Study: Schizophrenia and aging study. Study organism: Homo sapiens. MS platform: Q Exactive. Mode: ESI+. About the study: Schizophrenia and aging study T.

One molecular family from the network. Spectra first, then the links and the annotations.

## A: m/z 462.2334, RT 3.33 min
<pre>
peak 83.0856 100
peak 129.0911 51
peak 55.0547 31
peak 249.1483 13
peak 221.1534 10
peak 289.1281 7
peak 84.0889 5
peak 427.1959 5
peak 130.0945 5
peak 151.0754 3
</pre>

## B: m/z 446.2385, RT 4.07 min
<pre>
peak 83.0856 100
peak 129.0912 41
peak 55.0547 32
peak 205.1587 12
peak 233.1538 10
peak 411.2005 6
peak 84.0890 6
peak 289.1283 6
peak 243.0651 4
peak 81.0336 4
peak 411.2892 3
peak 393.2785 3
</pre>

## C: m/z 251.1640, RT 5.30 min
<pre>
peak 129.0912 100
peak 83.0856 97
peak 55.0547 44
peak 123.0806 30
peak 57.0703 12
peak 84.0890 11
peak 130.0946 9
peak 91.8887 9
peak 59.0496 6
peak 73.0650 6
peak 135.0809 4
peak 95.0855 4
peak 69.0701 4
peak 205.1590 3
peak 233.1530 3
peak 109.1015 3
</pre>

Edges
A = C +C6H13NO7 (211.0694)
B = C +C6H13NO6 (195.0744)

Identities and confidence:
C: Level 2: Gemfibrozil | C15H22O3 | [M+H]+ | C(=O)(O)C(C)(C)CCCOc1cc(C)ccc1C
A: Ion C21H36NO10+, likely [M+NH4]+ of C21H32O10; structure open. Confidence 0.90.
B: Ion C21H36NO9+, likely [M+NH4]+ of C21H32O9; structure open. Confidence 0.95.
